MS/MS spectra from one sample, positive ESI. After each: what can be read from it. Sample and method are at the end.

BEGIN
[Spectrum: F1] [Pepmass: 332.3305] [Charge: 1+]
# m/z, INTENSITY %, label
58.0650, 41, C3H8N+
91.0541, 100, C7H7+
240.2684, 27, C16H34N+
332.3309, 76, C23H42N+ (precursor)
END
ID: Benzyl-dimethyl-tetradecylammonium, CCCCCCCCCCCCCC[N+](C)(C)Cc1ccccc1 or a close isomer (C23H42N, [M]+). Class: Benzene and substituted derivatives. It comes off at 1.3 min. Energy setting: 50.
Possible structures for C23H42N [M]+ (probability): 97% Benzyl-dimethyl-tetradecylammonium, CCCCCCCCCCCCCC[N+](C)(C)Cc1ccccc1; 3% other

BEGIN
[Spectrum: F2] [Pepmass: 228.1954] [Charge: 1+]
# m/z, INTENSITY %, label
60.0808, 74, 
67.0544, 65, C5H7+
81.0697, 85, C6H9+
95.0857, 100, C7H11+
109.1014, 56, C8H13+
166.1271, 47, 
END
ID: The ion is C13H26NO2+. It comes off at 1.3 min. Energy setting: 50.

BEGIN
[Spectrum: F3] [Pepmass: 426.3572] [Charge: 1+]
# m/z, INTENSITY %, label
60.0807, 15, C3H10N+
85.0283, 100, C4H5O2+
207.7799, 7, 
338.8254, 7, 
426.3567, 14, C25H48NO4+ (precursor)
END
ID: The ion is C25H48NO4+. Class: Fatty Acyls. It comes off at 1.3 min. Energy setting: 50.

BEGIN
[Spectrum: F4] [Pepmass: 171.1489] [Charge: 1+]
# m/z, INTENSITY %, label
46.0650, 100, C2H8N+
55.0542, 32, C4H7+
57.0701, 30, C4H9+
72.0446, 85, C3H6NO+
89.0709, 57, C3H9N2O+
100.1128, 34, C6H14N+
171.1501, 62, C9H19N2O+ (precursor)
END
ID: Likely formula C9H18N2O ([M+H]+, ion C9H19N2O+). Class: Organic carbonic acids and derivatives. It comes off at 1.4 min. Energy setting: 50.
Possible structures for C9H18N2O [M+H]+ (probability): 19% 3-Cyclohexyl-1,1-dimethylurea, CN(C)C(=O)NC1CCCCC1; 81% other

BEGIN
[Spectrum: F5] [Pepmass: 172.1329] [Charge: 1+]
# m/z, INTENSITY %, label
67.0542, 100, C5H7+
108.0488, 36, 
109.1015, 44, C8H13+
150.0938, 44, 
END
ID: The ion is C9H18NO2+. It comes off at 1.2 min. Energy setting: 50.

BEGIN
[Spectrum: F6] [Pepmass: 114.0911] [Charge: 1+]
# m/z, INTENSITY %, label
41.9119, 6, 
44.0494, 100, C2H6N+
72.0808, 14, C4H10N+
86.0713, 10, 
114.0913, 84, C6H12NO+ (precursor)
END
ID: The ion is C6H12NO+. It comes off at 1.2 min. Energy setting: 50.

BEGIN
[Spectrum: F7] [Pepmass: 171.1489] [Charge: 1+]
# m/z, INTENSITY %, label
42.9238, 20, 
46.0651, 100, C2H8N+
55.0543, 37, C4H7+
72.0445, 79, C3H6NO+
78.0941, 22, 
83.0854, 33, C6H11+ (piece *C1CCCCC1)
89.0706, 63, C3H9N2O+
171.1493, 55, C9H19N2O+ (precursor)
END
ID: C9H18N2O, seen as [M+H]+; assigned to 3-Cyclohexyl-1,1-dimethylurea, CN(C)C(=O)NC1CCCCC1. Class: Organic carbonic acids and derivatives. It comes off at 1.2 min. Energy setting: 50.
Possible structures for C9H18N2O [M+H]+ (probability): 92% 3-Cyclohexyl-1,1-dimethylurea, CN(C)C(=O)NC1CCCCC1; 8% other

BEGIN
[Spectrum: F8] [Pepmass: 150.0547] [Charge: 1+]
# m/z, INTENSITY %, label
53.0384, 7, C4H5+
55.9955, 9, 
67.0542, 30, C5H7+
94.0650, 75, C6H8N+
106.0654, 14, C7H8N+
122.0604, 29, C7H8NO+
150.0550, 100, C8H8NO2+ (precursor)
END
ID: The ion is C8H8NO2+. Class: Pyridines and derivatives. It comes off at 1.4 min. Energy setting: 50.

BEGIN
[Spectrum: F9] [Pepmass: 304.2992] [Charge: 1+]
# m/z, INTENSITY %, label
58.0651, 36, C3H8N+
91.0541, 100, C7H7+
212.2373, 24, C14H30N+
304.2995, 58, C21H38N+ (precursor)
END
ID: Benzododecinium, CCCCCCCCCCCC[N+](C)(C)Cc1ccccc1 or a close isomer (C21H38N, [M]+). Class: Benzene and substituted derivatives. It comes off at 1.3 min. Energy setting: 50.
Possible structures for C21H38N [M]+ (probability): 97% Benzododecinium, CCCCCCCCCCCC[N+](C)(C)Cc1ccccc1; 3% other

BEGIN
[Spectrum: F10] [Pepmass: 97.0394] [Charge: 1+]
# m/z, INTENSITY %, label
42.0337, 5, C2H4N+
69.0446, 28, C3H5N2+
97.0395, 100, C4H5N2O+ (precursor)
END
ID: Likely formula C4H4N2O ([M+H]+, ion C4H5N2O+). It comes off at 1.2 min. Energy setting: 50.
Possible structures for C4H4N2O [M+H]+ (probability): 49% 1H-imidazole-5-carbaldehyde, O=Cc1cnc[nH]1; 51% other

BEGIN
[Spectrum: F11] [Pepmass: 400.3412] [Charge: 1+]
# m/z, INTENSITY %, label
81.9588, 12, 
85.0282, 100, C4H5O2+
138.0797, 12, 
289.0422, 13, 
END
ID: The ion is C23H46NO4+. Class: Fatty Acyls. It comes off at 1.3 min. Energy setting: 50.

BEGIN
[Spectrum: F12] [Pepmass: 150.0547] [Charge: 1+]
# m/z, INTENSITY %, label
67.0544, 35, C5H7+
67.8863, 12, 
94.0652, 61, C6H8N+
106.0653, 19, C7H8N+
119.0092, 12, 
122.0603, 26, C7H8NO+
150.0548, 100, C8H8NO2+ (precursor)
END
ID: The ion is C8H8NO2+. It comes off at 1.3 min. Energy setting: 50.

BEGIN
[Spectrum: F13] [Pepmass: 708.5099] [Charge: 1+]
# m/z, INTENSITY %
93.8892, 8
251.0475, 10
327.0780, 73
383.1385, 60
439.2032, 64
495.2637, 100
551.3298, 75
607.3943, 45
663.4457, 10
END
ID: No annotation. It comes off at 1.2 min. Energy setting: 50.

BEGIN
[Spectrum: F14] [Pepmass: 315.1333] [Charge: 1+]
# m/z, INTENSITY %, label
153.9000, 72, 
155.8625, 66, 
227.1180, 89, C14H15N2O+
255.1119, 100, C15H15N2O2+
END
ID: The ion is C17H19N2O4+. It comes off at 1.3 min. Energy setting: 50.
Possible structures for C17H18N2O4 [M+H]+ (probability): 34% DMCM, CCc1c(C(=O)OC)ncc2[nH]c3cc(OC)c(OC)cc3c12; 4% CC(=O)OC1CCn2c3c(c(C)c21)C(=O)C(N1CC1)=C(C)C3=O; 62% other

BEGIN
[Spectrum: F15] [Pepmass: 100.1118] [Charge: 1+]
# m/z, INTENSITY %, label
55.0542, 34, C4H7+
83.0856, 37, C6H11+
100.1118, 100, C6H14N+ (precursor)
END
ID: The ion is C6H14N+. It comes off at 1.3 min. Energy setting: 50.

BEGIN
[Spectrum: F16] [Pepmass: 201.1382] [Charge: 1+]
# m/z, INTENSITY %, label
72.9364, 7, 
76.0436, 8, 
130.0660, 11, C9H8N+
186.1152, 100, C12H14N2+•
201.1388, 19, C13H17N2+ (precursor)
END
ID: Likely formula C13H16N2 ([M+H]+, ion C13H17N2+). It comes off at 1.2 min. Energy setting: 50.

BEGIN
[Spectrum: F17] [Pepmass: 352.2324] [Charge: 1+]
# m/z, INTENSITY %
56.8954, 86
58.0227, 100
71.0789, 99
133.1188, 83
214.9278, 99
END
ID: Unassigned. It comes off at 1.4 min. Energy setting: 50.

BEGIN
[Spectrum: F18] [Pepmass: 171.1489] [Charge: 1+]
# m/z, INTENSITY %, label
46.0652, 88, C2H8N+
55.0541, 32, C4H7+
57.0699, 20, C4H9+
72.0442, 100, C3H6NO+
89.0708, 47, C3H9N2O+
171.1495, 53, C9H19N2O+ (precursor)
END
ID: Likely formula C9H18N2O ([M+H]+, ion C9H19N2O+). Class: Organic carbonic acids and derivatives. It comes off at 1.3 min. Energy setting: 50.
Possible structures for C9H18N2O [M+H]+ (probability): 19% 3-Cyclohexyl-1,1-dimethylurea, CN(C)C(=O)NC1CCCCC1; 81% other

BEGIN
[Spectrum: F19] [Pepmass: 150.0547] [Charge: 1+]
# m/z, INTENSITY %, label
53.0387, 11, C4H5+
65.0387, 6, C5H5+
67.0542, 31, C5H7+
93.0918, 4, 
94.0650, 57, C6H8N+
106.0653, 12, C7H8N+
122.0596, 29, C7H8NO+
150.0547, 100, C8H8NO2+ (precursor)
END
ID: Pyridoxal, C8H9NO3, [M+H-H2O]+, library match (level 2). SMILES Cc1ncc(CO)c(C=O)c1O. Belongs to Pyridines and derivatives. It comes off at 1.2 min. Energy setting: 50.

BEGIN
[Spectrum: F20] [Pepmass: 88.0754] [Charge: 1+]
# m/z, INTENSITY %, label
42.0337, 13, C2H4N+
43.0179, 36, C2H3O+
43.0541, 10, C3H7+
70.0651, 66, C4H8N+
88.0755, 100, C4H10NO+ (precursor)
END
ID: Likely formula C4H9NO ([M+H]+, ion C4H10NO+). It comes off at 1.2 min. Energy setting: 50.
Possible structures for C4H9NO [M+H]+ (probability): 19% 3-aminobutan-2-one, CC(=O)C(C)N; 81% other

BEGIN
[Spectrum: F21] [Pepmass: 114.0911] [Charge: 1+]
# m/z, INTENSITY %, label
44.0494, 100, C2H6N+
72.0808, 13, C4H10N+
86.0602, 7, C4H8NO+
86.0717, 16, 
114.0913, 74, C6H12NO+ (precursor)
END
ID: The ion is C6H12NO+. It comes off at 1.3 min. Energy setting: 50.

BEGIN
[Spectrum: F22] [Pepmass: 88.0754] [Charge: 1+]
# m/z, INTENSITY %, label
43.0178, 39, C2H3O+
43.0542, 13, C3H7+
70.0651, 73, C4H8N+
88.0756, 100, C4H10NO+ (precursor)
END
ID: Likely formula C4H9NO ([M+H]+, ion C4H10NO+). It comes off at 1.4 min. Energy setting: 50.
Possible structures for C4H9NO [M+H]+ (probability): 19% 3-aminobutan-2-one, CC(=O)C(C)N; 81% other

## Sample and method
Sample origin: Homo sapiens (uninfected)
MS platform: Thermo Orbitrap Exploris 240
This injection: time: 12 h; health: uninfected; material: red blood cells; treatment: vehicle (DMSO); chromatography: HILIC; Atlantis Premier BEH Z-HILIC (100 x 2.1mm, 1.7um)
Dataset: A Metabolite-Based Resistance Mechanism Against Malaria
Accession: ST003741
